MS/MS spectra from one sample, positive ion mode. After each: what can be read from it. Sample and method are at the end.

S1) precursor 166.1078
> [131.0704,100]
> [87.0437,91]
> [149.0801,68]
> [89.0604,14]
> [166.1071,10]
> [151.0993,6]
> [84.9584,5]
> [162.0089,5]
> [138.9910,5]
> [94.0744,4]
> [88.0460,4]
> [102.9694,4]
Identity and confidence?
Likely formula C6H12O4 ([M+NH4]+, ion C6H16NO4+). It comes off at 0.6 min.
Peak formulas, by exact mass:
87.0437 = C4H7O2+ loss of C2H9NO2
89.0604 = C4H9O2+ loss of C2H7NO2
131.0704 = C6H11O3+ loss of H2O + NH3
149.0801 = C6H13O4+ loss of NH3
166.1071 = C6H16NO4+ precursor
Structure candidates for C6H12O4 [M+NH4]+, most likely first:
2-[2-(2-hydroxyethoxy)ethoxy]acetaldehyde, O=CCOCCOCCO, p=40%
C=C(OCCO)OCCO (in silico), p=5%
2-(2-hydroxyethoxy)ethyl acetate, CC(=O)OCCOCCO, p=3%
none of these, p=52%

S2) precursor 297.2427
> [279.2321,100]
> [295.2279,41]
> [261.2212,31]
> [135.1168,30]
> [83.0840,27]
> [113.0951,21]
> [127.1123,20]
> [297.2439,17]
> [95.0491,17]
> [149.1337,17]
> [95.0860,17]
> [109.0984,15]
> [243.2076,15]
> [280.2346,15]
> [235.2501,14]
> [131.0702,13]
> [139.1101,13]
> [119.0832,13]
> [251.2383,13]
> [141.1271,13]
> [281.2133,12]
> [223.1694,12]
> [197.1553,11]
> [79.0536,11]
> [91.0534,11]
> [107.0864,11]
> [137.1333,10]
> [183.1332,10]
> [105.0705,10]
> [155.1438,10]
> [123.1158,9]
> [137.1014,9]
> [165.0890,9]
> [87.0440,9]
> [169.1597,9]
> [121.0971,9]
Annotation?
Composition C18H33O3+; not identified further. It comes off at 3.4 min.
Peak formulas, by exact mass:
79.0536 = C6H7+
87.0440 = C4H7O2+
91.0534 = C7H7+
95.0491 = C6H7O+
95.0860 = C7H11+
105.0705 = C8H9+
107.0864 = C8H11+
113.0951 = C7H13O+
123.1158 = C9H15+
127.1123 = C8H15O+
131.0702 = C6H11O3+
135.1168 = C10H15+
137.1333 = C10H17+
141.1271 = C9H17O+
155.1438 = C10H19O+
169.1597 = C11H21O+
223.1694 = C14H23O2+ loss of C4H10O
251.2383 = C17H31O+ loss of CH2O2
261.2212 = C18H29O+ loss of 2 H2O
279.2321 = C18H31O2+ loss of H2O
297.2439 = C18H33O3+ precursor

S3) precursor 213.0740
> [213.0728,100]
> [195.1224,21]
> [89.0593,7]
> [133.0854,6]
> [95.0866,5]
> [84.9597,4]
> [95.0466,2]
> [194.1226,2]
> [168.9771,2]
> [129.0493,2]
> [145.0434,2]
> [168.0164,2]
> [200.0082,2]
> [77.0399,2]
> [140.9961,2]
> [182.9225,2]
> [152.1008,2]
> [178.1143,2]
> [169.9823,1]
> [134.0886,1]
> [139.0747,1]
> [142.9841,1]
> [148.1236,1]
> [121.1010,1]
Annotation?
Not annotated. It comes off at 1.1 min.

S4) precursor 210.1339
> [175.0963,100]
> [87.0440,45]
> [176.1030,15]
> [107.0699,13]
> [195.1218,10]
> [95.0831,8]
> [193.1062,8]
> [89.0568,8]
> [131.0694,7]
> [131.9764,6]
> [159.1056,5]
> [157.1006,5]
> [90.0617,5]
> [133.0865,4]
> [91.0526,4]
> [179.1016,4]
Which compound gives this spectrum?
Likely formula C8H16O5 ([M+NH4]+, ion C8H20NO5+). It comes off at 1.2 min.
Peak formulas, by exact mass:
87.0440 = C4H7O2+
107.0699 = C4H11O3+
131.0694 = C6H11O3+ loss of C2H9NO2
133.0865 = C6H13O3+ loss of C2H7NO2
175.0963 = C8H15O4+ loss of H2O + NH3
193.1062 = C8H17O5+ loss of NH3
Structure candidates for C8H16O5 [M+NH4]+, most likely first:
2-[2-[2-(2-hydroxyethoxy)ethoxy]ethoxy]acetaldehyde, O=CCOCCOCCOCCO, p=8%
1,4,7,10-tetraoxacyclododecan-2-ol, OC1COCCOCCOCCO1, p=6%
2-[2-(2-hydroxyethoxy)ethoxy]ethyl acetate, CC(=O)OCCOCCOCCO, p=5%
none of these, p=81%

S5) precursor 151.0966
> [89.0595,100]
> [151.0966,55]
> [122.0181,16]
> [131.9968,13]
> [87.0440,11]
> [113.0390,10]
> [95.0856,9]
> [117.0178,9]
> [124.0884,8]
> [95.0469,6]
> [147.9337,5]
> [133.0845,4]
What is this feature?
Likely formula C6H14O4 ([M+H]+, ion C6H15O4+). It comes off at 1.7 min.
Peak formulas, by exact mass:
87.0440 = C4H7O2+ loss of C2H8O2
89.0595 = C4H9O2+ loss of C2H6O2
151.0966 = C6H15O4+ precursor
Structure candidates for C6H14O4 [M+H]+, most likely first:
Triethylene glycol, OCCOCCOCCO, p=39%
none of these, p=61%

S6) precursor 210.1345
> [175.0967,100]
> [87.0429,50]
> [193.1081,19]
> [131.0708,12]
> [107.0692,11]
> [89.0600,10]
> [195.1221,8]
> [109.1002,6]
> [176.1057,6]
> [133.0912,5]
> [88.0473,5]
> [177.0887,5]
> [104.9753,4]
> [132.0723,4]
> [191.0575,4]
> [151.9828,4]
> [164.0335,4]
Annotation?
Likely formula C8H16O5 ([M+NH4]+, ion C8H20NO5+). It comes off at 1.2 min.
Peak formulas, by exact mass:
87.0429 = C4H7O2+
89.0600 = C4H9O2+
107.0692 = C4H11O3+
131.0708 = C6H11O3+ loss of C2H9NO2
175.0967 = C8H15O4+ loss of H2O + NH3
193.1081 = C8H17O5+ loss of NH3
Structure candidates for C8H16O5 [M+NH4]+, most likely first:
2-[2-[2-(2-hydroxyethoxy)ethoxy]ethoxy]acetaldehyde, O=CCOCCOCCOCCO, p=8%
1,4,7,10-tetraoxacyclododecan-2-ol, OC1COCCOCCOCCO1, p=6%
2-[2-(2-hydroxyethoxy)ethoxy]ethyl acetate, CC(=O)OCCOCCOCCO, p=5%
none of these, p=81%

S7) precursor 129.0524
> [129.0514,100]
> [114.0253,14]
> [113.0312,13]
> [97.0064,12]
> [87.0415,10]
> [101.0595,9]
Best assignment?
Unknown. It comes off at 1.2 min.

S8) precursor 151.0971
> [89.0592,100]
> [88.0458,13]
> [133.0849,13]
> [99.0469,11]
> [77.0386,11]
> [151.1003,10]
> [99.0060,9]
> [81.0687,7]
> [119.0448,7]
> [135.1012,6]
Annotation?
Likely formula C6H14O4 ([M+H]+, ion C6H15O4+). It comes off at 2.7 min.
Peak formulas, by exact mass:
89.0592 = C4H9O2+ loss of C2H6O2
133.0849 = C6H13O3+ loss of H2O
Structure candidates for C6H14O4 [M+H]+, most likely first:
Triethylene glycol, OCCOCCOCCO, p=41%
none of these, p=59%

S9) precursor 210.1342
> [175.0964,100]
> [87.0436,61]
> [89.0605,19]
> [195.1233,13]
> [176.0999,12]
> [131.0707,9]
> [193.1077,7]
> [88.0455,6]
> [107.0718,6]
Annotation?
Likely formula C8H16O5 ([M+NH4]+, ion C8H20NO5+). It comes off at 0.6 min.
Peak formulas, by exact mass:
87.0436 = C4H7O2+
89.0605 = C4H9O2+
131.0707 = C6H11O3+ loss of C2H9NO2
175.0964 = C8H15O4+ loss of H2O + NH3
193.1077 = C8H17O5+ loss of NH3
Structure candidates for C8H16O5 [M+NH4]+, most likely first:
2-[2-[2-(2-hydroxyethoxy)ethoxy]ethoxy]acetaldehyde, O=CCOCCOCCOCCO, p=8%
1,4,7,10-tetraoxacyclododecan-2-ol, OC1COCCOCCOCCO1, p=6%
2-[2-(2-hydroxyethoxy)ethoxy]ethyl acetate, CC(=O)OCCOCCOCCO, p=5%
none of these, p=81%

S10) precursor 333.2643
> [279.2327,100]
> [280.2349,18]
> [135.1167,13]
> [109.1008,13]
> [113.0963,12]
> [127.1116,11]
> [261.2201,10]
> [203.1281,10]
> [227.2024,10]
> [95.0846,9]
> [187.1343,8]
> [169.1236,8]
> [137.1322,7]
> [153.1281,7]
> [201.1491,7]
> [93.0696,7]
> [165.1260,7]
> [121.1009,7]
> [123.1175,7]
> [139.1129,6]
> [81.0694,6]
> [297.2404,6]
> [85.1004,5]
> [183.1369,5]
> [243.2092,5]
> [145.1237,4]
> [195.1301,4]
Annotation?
Likely formula C18H36O5 ([M+H]+, ion C18H37O5+). Class: Fatty Acyls. It comes off at 3.4 min.
Peak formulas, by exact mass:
81.0694 = C6H9+
85.1004 = C6H13+
93.0696 = C7H9+
95.0846 = C7H11+
109.1008 = C8H13+
113.0963 = C7H13O+
121.1009 = C9H13+
123.1175 = C9H15+
127.1116 = C8H15O+
135.1167 = C10H15+
137.1322 = C10H17+
153.1281 = C10H17O+
183.1369 = C11H19O2+
201.1491 = C11H21O3+
203.1281 = C10H19O4+
243.2092 = C18H27+ loss of H10O5
261.2201 = C18H29O+ loss of H8O4
279.2327 = C18H31O2+ loss of 3 H2O
297.2404 = C18H33O3+ loss of 2 H2O
Structure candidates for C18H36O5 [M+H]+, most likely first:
10,11,12-trihydroxyoctadecanoic acid, CCCCCCC(O)C(O)C(O)CCCCCCCCC(=O)O, p=9%
9,11,12-trihydroxyoctadecanoic acid, CCCCCCC(O)C(O)CC(O)CCCCCCCC(=O)O, p=4%
9,10,12-trihydroxyoctadecanoic acid, CCCCCCC(O)CC(O)C(O)CCCCCCCC(=O)O, p=4%
Isophloionolic acid, O=C(O)CCCCCCCC(O)C(O)CCCCCCCCO, p=3%
none of these, p=80%

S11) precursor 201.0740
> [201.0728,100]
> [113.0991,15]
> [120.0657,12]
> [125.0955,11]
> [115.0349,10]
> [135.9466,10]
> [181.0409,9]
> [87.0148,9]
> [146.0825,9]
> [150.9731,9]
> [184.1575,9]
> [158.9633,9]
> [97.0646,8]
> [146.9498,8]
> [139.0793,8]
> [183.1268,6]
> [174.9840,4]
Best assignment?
No annotation. It comes off at 1.7 min.

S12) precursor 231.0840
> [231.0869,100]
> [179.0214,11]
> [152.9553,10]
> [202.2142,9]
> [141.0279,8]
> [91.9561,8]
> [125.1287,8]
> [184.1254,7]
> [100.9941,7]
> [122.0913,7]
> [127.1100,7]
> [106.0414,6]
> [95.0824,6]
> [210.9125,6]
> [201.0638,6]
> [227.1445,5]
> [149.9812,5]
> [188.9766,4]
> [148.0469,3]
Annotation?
No confident match or formula. It comes off at 1.3 min.

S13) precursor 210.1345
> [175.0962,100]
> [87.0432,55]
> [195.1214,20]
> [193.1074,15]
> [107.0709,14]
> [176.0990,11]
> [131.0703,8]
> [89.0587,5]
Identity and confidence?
Likely formula C8H16O5 ([M+NH4]+, ion C8H20NO5+). It comes off at 0.6 min.
Peak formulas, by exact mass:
87.0432 = C4H7O2+
89.0587 = C4H9O2+
107.0709 = C4H11O3+
131.0703 = C6H11O3+ loss of C2H9NO2
175.0962 = C8H15O4+ loss of H2O + NH3
193.1074 = C8H17O5+ loss of NH3
Structure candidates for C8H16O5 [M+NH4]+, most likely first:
2-[2-[2-(2-hydroxyethoxy)ethoxy]ethoxy]acetaldehyde, O=CCOCCOCCOCCO, p=8%
1,4,7,10-tetraoxacyclododecan-2-ol, OC1COCCOCCOCCO1, p=6%
2-[2-(2-hydroxyethoxy)ethoxy]ethyl acetate, CC(=O)OCCOCCOCCO, p=5%
none of these, p=81%

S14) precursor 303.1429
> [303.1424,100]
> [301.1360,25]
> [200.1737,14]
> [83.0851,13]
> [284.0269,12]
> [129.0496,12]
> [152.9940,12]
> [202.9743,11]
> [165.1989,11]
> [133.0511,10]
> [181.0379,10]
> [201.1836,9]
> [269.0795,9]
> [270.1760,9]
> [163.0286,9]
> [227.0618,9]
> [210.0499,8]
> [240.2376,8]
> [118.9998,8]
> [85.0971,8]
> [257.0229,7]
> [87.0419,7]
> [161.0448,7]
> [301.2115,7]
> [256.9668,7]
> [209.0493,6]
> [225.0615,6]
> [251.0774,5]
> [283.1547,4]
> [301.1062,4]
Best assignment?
Not annotated. It comes off at 1.3 min.

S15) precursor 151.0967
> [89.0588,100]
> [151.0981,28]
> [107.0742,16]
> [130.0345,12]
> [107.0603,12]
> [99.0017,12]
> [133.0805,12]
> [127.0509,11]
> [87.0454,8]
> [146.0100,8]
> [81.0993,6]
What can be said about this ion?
Likely formula C6H14O4 ([M+H]+, ion C6H15O4+). Class: Organooxygen compounds. It comes off at 2.8 min.
Peak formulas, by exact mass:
89.0588 = C4H9O2+ loss of C2H6O2
151.0981 = C6H15O4+ precursor
Structure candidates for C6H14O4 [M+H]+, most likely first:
Triethylene glycol, OCCOCCOCCO, p=49%
none of these, p=51%

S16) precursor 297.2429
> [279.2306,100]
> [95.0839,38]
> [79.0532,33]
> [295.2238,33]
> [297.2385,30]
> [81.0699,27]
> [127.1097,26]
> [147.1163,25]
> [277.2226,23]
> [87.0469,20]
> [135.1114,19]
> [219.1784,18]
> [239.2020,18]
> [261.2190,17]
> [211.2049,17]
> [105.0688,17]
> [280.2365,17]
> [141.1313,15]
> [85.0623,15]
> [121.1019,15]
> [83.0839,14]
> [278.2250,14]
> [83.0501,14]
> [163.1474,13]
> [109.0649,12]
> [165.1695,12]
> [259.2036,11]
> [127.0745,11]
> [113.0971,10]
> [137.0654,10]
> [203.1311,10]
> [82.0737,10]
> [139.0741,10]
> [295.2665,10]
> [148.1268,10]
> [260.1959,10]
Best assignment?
Composition C18H33O3+; not identified further. It comes off at 3.4 min.
Peak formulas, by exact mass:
79.0532 = C6H7+
81.0699 = C6H9+
83.0501 = C5H7O+
105.0688 = C8H9+
109.0649 = C7H9O+
113.0971 = C7H13O+
121.1019 = C9H13+
127.0745 = C7H11O2+
147.1163 = C11H15+
163.1474 = C12H19+
211.2049 = C14H27O+ loss of C4H6O2
239.2020 = C15H27O2+ loss of C3H6O
278.2250 = C18H30O2+•
279.2306 = C18H31O2+ loss of H2O

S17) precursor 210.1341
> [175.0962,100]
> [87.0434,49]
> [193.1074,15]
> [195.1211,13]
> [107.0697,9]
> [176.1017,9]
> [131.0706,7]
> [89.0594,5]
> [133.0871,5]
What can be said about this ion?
Composition C8H20NO5+; not identified further. It comes off at 0.6 min.
Peak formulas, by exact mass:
87.0434 = C4H7O2+
89.0594 = C4H9O2+
107.0697 = C4H11O3+
131.0706 = C6H11O3+ loss of C2H9NO2
175.0962 = C8H15O4+ loss of H2O + NH3
193.1074 = C8H17O5+ loss of NH3

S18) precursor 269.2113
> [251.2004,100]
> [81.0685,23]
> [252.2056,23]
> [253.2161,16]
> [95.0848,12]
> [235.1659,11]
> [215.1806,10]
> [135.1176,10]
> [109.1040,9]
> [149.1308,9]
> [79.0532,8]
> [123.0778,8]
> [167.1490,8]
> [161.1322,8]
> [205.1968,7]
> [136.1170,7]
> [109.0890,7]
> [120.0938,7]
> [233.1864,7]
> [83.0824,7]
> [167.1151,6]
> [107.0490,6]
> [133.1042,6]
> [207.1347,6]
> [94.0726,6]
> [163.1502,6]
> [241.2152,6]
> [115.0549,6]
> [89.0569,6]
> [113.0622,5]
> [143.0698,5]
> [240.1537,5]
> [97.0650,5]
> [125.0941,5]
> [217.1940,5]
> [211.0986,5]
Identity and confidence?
Composition C16H29O3+; not identified further. It comes off at 3.3 min.
Peak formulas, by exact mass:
79.0532 = C6H7+
95.0848 = C7H11+
97.0650 = C6H9O+
107.0490 = C7H7O+
115.0549 = C9H7+
135.1176 = C10H15+
143.0698 = C7H11O3+
215.1806 = C16H23+ loss of 3 H2O
241.2152 = C15H29O2+ loss of CO
251.2004 = C16H27O2+ loss of H2O
Structure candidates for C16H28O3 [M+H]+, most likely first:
NP45, CC1(C)CCCC2(C)C1CCC(C)(O)C2CC(=O)O, p=20%
Pseudopyronine A, CCCCCCC1=C(O)CC(CCCCC)OC1=O, p=6%
none of these, p=74%

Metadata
Mass spectrometer: maXis
Run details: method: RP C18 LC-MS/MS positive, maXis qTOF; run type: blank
Data set: AMG 500 antibiotics 09222016
